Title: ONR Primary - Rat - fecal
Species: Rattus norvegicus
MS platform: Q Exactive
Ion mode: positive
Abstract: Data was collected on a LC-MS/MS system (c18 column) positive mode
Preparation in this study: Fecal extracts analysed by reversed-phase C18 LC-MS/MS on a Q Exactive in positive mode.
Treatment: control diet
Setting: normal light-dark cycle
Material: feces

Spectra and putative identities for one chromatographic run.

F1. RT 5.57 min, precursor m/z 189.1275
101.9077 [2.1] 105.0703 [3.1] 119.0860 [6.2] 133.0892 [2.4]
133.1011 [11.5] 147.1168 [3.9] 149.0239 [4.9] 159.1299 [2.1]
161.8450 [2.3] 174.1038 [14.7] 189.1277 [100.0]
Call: The ion is C13H17O+. Estimated probability 0.99.
Peaks:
189.1277 C13H17O+ precursor
174.1038 C12H14O+•
147.1168 C11H15+
133.1011 C10H13+
119.0860 C9H11+
105.0703 C8H9+
Ranked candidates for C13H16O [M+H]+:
3,4,5,6,7-pentamethyl-1-benzofuran, Cc1c(C)c(C)c2c(C)coc2c1C 0.10
none of these 0.90

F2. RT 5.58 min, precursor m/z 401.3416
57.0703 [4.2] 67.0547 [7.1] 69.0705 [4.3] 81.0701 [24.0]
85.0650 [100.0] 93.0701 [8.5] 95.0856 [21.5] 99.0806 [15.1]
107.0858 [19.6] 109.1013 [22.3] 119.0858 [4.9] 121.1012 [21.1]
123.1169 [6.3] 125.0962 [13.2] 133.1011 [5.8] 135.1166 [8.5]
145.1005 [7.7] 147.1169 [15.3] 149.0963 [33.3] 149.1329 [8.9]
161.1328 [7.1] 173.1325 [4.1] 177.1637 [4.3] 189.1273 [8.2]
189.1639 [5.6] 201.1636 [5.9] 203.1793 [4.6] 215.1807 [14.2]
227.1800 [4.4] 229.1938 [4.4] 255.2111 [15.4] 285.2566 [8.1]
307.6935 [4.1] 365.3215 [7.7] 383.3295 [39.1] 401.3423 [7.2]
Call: The ion is C27H45O2+. Estimated probability 1.00.
Peaks:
401.3423 C27H45O2+ precursor
365.3215 C27H41+
255.2111 C19H27+
227.1800 C17H23+
203.1793 C15H23+
201.1636 C15H21+
189.1639 C14H21+
189.1273 C13H17O+
177.1637 C13H21+
173.1325 C13H17+
161.1328 C12H17+
149.1329 C11H17+
149.0963 C10H13O+
147.1169 C11H15+
145.1005 C11H13+
135.1166 C10H15+
133.1011 C10H13+
125.0962 C8H13O+
123.1169 C9H15+
121.1012 C9H13+
119.0858 C9H11+
109.1013 C8H13+
107.0858 C8H11+
99.0806 C6H11O+
95.0856 C7H11+
93.0701 C7H9+
85.0650 C5H9O+
81.0701 C6H9+
69.0705 C5H9+
67.0547 C5H7+
57.0703 C4H9+
Ranked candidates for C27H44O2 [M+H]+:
CC(=CO)CCC1OC2CC3C4CCC5CCCCC5(C)C4CCC3(C)C2C1C 0.16
CC(C)=CCC(O)C(C)C1CCC2C3CC=C4CC(O)CCC4(C)C3CCC12C 0.07
CC(COC1CCCCO1)C1CCC2C3CC=C4CCCCC4(C)C3CCC12C 0.03
none of these 0.74

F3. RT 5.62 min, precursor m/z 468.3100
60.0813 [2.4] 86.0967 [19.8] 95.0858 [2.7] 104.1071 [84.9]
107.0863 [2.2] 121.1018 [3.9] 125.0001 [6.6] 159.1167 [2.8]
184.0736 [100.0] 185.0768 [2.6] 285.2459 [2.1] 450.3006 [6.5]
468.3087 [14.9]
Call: [M]+ of LPC 14:0, C22H47NO7P; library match, given at the level the spectrum supports. The spectrum gives chain length, not branching or attachment site.
Peaks:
468.3087 C22H47NO7P+ precursor
184.0736 C5H15NO4P+
125.0001 C2H6O4P+
104.1071 C5H14NO+
86.0967 C5H12N+
60.0813 C3H10N+

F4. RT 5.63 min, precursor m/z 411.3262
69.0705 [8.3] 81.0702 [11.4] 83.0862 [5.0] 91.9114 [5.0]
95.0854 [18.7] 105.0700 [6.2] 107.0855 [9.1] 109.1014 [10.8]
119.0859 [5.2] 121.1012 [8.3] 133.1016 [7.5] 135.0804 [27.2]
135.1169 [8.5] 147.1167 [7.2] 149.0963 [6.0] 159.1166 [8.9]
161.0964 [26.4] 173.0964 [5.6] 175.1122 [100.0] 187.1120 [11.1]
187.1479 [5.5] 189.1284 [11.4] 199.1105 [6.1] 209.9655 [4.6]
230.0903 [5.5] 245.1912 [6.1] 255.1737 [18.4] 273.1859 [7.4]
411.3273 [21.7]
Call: The ion is C28H43O2+. Estimated probability 1.00.
Peaks:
411.3273 C28H43O2+ precursor
273.1859 C18H25O2+
255.1737 C18H23O+
245.1912 C17H25O+
189.1284 C13H17O+
187.1479 C14H19+
187.1120 C13H15O+
175.1122 C12H15O+
173.0964 C12H13O+
161.0964 C11H13O+
159.1166 C12H15+
149.0963 C10H13O+
147.1167 C11H15+
135.1169 C10H15+
135.0804 C9H11O+
133.1016 C10H13+
121.1012 C9H13+
119.0859 C9H11+
109.1014 C8H13+
107.0855 C8H11+
105.0700 C8H9+
95.0854 C7H11+
83.0862 C6H11+
81.0702 C6H9+
69.0705 C5H9+

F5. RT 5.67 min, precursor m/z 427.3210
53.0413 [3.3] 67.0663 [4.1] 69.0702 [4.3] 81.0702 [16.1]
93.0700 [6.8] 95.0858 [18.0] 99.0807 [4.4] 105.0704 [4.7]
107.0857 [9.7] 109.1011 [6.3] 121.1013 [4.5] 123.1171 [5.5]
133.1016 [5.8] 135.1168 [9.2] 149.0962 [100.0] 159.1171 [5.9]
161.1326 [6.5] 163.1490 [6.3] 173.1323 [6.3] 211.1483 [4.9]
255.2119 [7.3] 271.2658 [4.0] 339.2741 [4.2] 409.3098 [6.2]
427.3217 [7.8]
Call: The ion is C28H43O3+. Estimated probability 1.00.
Peaks:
427.3217 C28H43O3+ precursor
409.3098 C28H41O2+
255.2119 C19H27+
211.1483 C16H19+
173.1323 C13H17+
163.1490 C12H19+
161.1326 C12H17+
159.1171 C12H15+
149.0962 C10H13O+
135.1168 C10H15+
133.1016 C10H13+
123.1171 C9H15+
121.1013 C9H13+
109.1011 C8H13+
107.0857 C8H11+
105.0704 C8H9+
99.0807 C6H11O+
95.0858 C7H11+
93.0700 C7H9+
81.0702 C6H9+
69.0702 C5H9+

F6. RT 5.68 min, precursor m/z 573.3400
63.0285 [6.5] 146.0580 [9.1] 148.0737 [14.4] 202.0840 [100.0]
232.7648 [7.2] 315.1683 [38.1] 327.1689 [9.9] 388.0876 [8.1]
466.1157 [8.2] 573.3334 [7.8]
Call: Unassigned.

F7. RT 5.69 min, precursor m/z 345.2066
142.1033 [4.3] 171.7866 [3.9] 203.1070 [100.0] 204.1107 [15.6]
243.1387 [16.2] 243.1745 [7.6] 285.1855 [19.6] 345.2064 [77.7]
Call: C21H29O4+; most likely C21H28O4 as [M+H]+. No structure assigned. Estimated probability 0.97.
Peaks:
345.2064 C21H29O4+ precursor
285.1855 C19H25O2+
243.1745 C17H23O+
243.1387 C16H19O2+
203.1070 C13H15O2+
Ranked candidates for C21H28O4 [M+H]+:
COC(=O)C1(C)CCCC2(C)c3cc(O)c(C(C)C)cc3C(=O)CC12 0.13
COC(=O)C1(C)CCCC2(C)c3cc(OC)c(C(C)=O)cc3CCC12 0.10
COC(=O)C1(C)CCCC2(C)c3ccc(C(C)C)cc3OC(=O)CC12 0.05
none of these 0.72

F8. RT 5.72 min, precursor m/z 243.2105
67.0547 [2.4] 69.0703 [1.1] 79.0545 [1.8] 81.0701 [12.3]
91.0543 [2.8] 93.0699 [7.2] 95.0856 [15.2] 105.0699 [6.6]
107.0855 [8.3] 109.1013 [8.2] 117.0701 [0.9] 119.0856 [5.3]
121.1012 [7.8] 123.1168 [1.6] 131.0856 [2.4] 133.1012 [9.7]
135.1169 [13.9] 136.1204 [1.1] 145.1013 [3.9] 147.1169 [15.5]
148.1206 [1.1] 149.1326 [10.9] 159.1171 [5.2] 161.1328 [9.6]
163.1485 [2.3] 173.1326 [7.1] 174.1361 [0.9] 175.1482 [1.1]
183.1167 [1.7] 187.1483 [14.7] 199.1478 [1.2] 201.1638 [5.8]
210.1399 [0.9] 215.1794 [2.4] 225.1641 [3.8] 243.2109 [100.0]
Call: The ion is C18H27+. Estimated probability 1.00.
Peaks:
243.2109 C18H27+ precursor
215.1794 C16H23+
201.1638 C15H21+
199.1478 C15H19+
187.1483 C14H19+
175.1482 C13H19+
173.1326 C13H17+
163.1485 C12H19+
161.1328 C12H17+
159.1171 C12H15+
149.1326 C11H17+
147.1169 C11H15+
145.1013 C11H13+
135.1169 C10H15+
133.1012 C10H13+
131.0856 C10H11+
123.1168 C9H15+
121.1012 C9H13+
119.0856 C9H11+
117.0701 C9H9+
109.1013 C8H13+
107.0855 C8H11+
105.0699 C8H9+
95.0856 C7H11+
93.0699 C7H9+
91.0543 C7H7+
81.0701 C6H9+
79.0545 C6H7+
69.0703 C5H9+
67.0547 C5H7+

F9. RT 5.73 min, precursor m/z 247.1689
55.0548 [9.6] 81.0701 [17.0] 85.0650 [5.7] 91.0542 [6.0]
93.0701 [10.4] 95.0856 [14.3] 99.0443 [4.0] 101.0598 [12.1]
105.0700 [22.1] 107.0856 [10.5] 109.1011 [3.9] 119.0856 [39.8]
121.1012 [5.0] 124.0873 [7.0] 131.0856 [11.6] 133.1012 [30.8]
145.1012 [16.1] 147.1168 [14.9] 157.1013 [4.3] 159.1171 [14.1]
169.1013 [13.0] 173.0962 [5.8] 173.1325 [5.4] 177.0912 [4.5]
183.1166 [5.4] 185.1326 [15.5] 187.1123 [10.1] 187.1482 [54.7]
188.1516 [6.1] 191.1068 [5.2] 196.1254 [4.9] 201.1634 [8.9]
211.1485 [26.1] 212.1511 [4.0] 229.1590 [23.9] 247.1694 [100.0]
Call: The ion is C16H23O2+. Estimated probability 1.00.
Peaks:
247.1694 C16H23O2+ precursor
229.1590 C16H21O+
211.1485 C16H19+
201.1634 C15H21+
191.1068 C12H15O2+
187.1482 C14H19+
187.1123 C13H15O+
185.1326 C14H17+
183.1166 C14H15+
177.0912 C11H13O2+
173.1325 C13H17+
173.0962 C12H13O+
169.1013 C13H13+
159.1171 C12H15+
157.1013 C12H13+
147.1168 C11H15+
145.1012 C11H13+
133.1012 C10H13+
131.0856 C10H11+
121.1012 C9H13+
119.0856 C9H11+
109.1011 C8H13+
107.0856 C8H11+
105.0700 C8H9+
101.0598 C5H9O2+
99.0443 C5H7O2+
95.0856 C7H11+
93.0701 C7H9+
91.0542 C7H7+
85.0650 C5H9O+
81.0701 C6H9+
55.0548 C4H7+

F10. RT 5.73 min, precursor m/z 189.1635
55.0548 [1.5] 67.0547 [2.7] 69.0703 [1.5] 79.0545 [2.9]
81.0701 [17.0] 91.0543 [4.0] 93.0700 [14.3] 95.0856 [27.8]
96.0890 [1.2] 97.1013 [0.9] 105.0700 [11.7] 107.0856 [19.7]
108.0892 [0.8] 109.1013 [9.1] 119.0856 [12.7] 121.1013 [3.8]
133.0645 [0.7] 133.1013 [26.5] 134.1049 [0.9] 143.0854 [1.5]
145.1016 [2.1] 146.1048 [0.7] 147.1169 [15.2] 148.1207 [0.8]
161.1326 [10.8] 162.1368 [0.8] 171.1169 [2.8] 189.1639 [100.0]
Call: The ion is C14H21+. Estimated probability 1.00.
Peaks:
189.1639 C14H21+ precursor
161.1326 C12H17+
147.1169 C11H15+
145.1016 C11H13+
133.1013 C10H13+
121.1013 C9H13+
119.0856 C9H11+
109.1013 C8H13+
107.0856 C8H11+
105.0700 C8H9+
95.0856 C7H11+
93.0700 C7H9+
91.0543 C7H7+
81.0701 C6H9+
79.0545 C6H7+
69.0703 C5H9+
67.0547 C5H7+
55.0548 C4H7+

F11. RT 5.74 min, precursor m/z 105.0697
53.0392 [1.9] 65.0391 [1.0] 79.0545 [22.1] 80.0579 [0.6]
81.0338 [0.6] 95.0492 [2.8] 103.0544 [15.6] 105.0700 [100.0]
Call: The ion is C8H9+. Estimated probability 1.00.
Peaks:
105.0700 C8H9+ precursor
79.0545 C6H7+
65.0391 C5H5+
53.0392 C4H5+

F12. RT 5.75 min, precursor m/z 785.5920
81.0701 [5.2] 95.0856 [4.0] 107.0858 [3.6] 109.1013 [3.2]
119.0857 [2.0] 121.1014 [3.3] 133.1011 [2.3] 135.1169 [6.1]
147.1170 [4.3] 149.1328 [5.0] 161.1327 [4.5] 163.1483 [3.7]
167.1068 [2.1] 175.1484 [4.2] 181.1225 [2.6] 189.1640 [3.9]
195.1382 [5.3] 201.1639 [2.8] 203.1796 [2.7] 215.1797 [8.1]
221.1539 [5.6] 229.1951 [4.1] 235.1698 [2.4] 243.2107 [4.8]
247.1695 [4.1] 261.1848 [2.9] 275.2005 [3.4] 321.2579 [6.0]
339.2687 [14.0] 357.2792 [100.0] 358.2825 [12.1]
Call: The ion is C48H81O8+. Estimated probability 1.00.
Peaks:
357.2792 C24H37O2+
339.2687 C24H35O+
321.2579 C24H33+
247.1695 C16H23O2+
243.2107 C18H27+
229.1951 C17H25+
221.1539 C14H21O2+
215.1797 C16H23+
195.1382 C12H19O2+
175.1484 C13H19+
161.1327 C12H17+
149.1328 C11H17+
147.1170 C11H15+
135.1169 C10H15+
81.0701 C6H9+
Ranked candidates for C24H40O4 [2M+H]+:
Deoxycholic acid, CC(CCC(=O)O)C1CCC2C3CCC4CC(O)CCC4(C)C3CC(O)C12C 0.30
ChenoDeoxyCholic acid, CC(CCC(=O)O)C1CCC2C3C(O)CC4CC(O)CCC4(C)C3CCC12C 0.13
Hyodeoxycholic acid, CC(CCC(=O)O)C1CCC2C3CC(O)C4CC(O)CCC4(C)C3CCC12C 0.05
CC(CCC(=O)O)C1CCC2C3CCC4CC(O)CCC4(C)C3C(O)CC12C 0.04
1beta,3alpha-Dihydroxy-5beta-cholan-24-oic Acid, CC(CCC(=O)O)C1CCC2C3CCC4CC(O)CC(O)C4(C)C3CCC12C 0.03
none of these 0.45

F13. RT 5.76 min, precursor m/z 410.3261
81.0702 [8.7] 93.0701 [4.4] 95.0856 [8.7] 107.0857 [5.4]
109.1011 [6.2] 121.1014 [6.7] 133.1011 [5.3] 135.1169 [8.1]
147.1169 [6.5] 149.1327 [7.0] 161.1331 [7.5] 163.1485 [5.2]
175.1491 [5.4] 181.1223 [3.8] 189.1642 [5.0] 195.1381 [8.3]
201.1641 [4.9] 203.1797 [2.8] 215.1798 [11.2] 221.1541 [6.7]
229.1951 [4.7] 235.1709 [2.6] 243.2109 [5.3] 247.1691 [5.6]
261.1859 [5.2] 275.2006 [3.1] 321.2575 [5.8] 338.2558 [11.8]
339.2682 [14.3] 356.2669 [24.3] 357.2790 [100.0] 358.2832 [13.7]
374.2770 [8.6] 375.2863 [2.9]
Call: Formula C24H40O4, ion [M+NH4]+. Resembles Deoxycholic acid (CC(CCC(=O)O)C1CCC2C3CCC4CC(O)CCC4(C)C3CC(O)C12C) but not peak for peak; possibly an isomer. Alternative with the same formula: ChenoDeoxyCholic acid (CC(CCC(=O)O)C1CCC2C3C(O)CC4CC(O)CCC4(C)C3CCC12C).
Peaks:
357.2790 C24H37O2+
339.2682 C24H35O+
321.2575 C24H33+
221.1541 C14H21O2+
215.1798 C16H23+
201.1641 C15H21+
195.1381 C12H19O2+
189.1642 C14H21+
181.1223 C11H17O2+
175.1491 C13H19+
163.1485 C12H19+
161.1331 C12H17+
149.1327 C11H17+
147.1169 C11H15+
135.1169 C10H15+
133.1011 C10H13+
121.1014 C9H13+
109.1011 C8H13+
107.0857 C8H11+
95.0856 C7H11+
93.0701 C7H9+
81.0702 C6H9+

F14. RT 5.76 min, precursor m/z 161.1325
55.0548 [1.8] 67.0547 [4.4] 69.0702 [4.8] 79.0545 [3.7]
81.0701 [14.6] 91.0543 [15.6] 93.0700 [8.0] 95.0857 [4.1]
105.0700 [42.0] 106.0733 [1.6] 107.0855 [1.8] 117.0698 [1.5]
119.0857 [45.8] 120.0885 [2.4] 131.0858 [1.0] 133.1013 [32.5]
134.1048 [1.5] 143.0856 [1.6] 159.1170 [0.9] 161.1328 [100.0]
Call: The ion is C12H17+. Estimated probability 0.99.
Peaks:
161.1328 C12H17+ precursor
133.1013 C10H13+
119.0857 C9H11+
107.0855 C8H11+
105.0700 C8H9+
95.0857 C7H11+
93.0700 C7H9+
91.0543 C7H7+
81.0701 C6H9+
79.0545 C6H7+
69.0702 C5H9+
67.0547 C5H7+

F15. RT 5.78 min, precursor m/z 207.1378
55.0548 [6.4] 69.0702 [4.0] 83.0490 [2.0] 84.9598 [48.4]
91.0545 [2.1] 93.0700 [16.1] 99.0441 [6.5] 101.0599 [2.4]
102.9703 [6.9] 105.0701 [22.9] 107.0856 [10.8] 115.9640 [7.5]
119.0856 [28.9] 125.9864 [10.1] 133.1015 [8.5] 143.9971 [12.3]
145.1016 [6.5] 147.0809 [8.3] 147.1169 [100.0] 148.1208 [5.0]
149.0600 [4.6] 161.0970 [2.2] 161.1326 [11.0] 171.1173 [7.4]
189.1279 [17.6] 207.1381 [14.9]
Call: The ion is C13H19O2+. Estimated probability 1.00.
Peaks:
207.1381 C13H19O2+ precursor
189.1279 C13H17O+
171.1173 C13H15+
161.1326 C12H17+
149.0600 C9H9O2+
147.1169 C11H15+
147.0809 C10H11O+
145.1016 C11H13+
133.1015 C10H13+
119.0856 C9H11+
107.0856 C8H11+
105.0701 C8H9+
99.0441 C5H7O2+
93.0700 C7H9+
69.0702 C5H9+
55.0548 C4H7+

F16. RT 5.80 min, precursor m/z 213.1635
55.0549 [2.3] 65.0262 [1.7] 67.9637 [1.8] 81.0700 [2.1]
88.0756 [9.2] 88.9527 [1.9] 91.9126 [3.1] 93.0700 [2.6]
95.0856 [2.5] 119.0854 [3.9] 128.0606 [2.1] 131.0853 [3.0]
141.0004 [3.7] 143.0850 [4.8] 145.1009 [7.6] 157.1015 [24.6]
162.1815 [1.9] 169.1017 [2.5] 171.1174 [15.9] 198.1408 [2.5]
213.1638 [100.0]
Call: The ion is C16H21+. Estimated probability 1.00.
Peaks:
213.1638 C16H21+ precursor
198.1408 C15H18+•
171.1174 C13H15+
169.1017 C13H13+
157.1015 C12H13+
145.1009 C11H13+
143.0850 C11H11+
131.0853 C10H11+
119.0854 C9H11+
95.0856 C7H11+
93.0700 C7H9+
81.0700 C6H9+
55.0549 C4H7+
Ranked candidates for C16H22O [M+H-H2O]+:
1,4a-dimethyl-2,3,4,9,10,10a-hexahydrophenanthren-1-ol, CC1(O)CCCC2(C)c3ccccc3CCC12 0.13
1,1,4a-trimethyl-3,4,9,9a-tetrahydro-2H-fluoren-9-ol, CC1(C)CCCC2(C)c3ccccc3C(O)C12 0.07
2,4a-dimethyl-1,3,4,9,10,10a-hexahydrophenanthren-2-ol, CC1(O)CCC2(C)c3ccccc3CCC2C1 0.05
none of these 0.75

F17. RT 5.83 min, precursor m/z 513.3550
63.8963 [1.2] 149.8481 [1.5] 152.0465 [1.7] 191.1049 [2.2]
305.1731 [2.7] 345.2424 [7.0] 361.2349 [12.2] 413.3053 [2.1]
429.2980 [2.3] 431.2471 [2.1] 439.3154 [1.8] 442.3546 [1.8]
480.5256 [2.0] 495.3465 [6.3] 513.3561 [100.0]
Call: C30H50NaO5+; most likely C30H50O5 as [M+Na]+. No structure assigned. Estimated probability 0.91.
Peaks:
513.3561 C30H50NaO5+ precursor
495.3465 C30H48NaO4+
429.2980 C25H42NaO4+
413.3053 C27H41O3+
361.2349 C20H34NaO4+
345.2424 C22H33O3+
305.1731 C16H26NaO4+
191.1049 C10H16NaO2+
152.0465 C8H8O3+•

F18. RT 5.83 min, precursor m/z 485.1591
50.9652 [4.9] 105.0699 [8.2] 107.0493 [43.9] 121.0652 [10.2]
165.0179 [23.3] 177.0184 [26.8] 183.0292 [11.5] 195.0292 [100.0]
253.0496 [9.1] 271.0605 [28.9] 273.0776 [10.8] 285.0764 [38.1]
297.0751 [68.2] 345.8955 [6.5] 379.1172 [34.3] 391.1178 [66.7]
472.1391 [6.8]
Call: C29H25O7+; most likely C29H24O7 as [M+H]+. No structure assigned. Class: Diarylheptanoids. Estimated probability 1.00.
Peaks:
391.1178 C23H19O6+
379.1172 C22H19O6+
297.0751 C17H13O5+
285.0764 C16H13O5+
271.0605 C15H11O5+
253.0496 C15H9O4+
195.0292 C9H7O5+
183.0292 C8H7O5+
177.0184 C9H5O4+
165.0179 C8H5O4+
121.0652 C8H9O+
107.0493 C7H7O+
105.0699 C8H9+
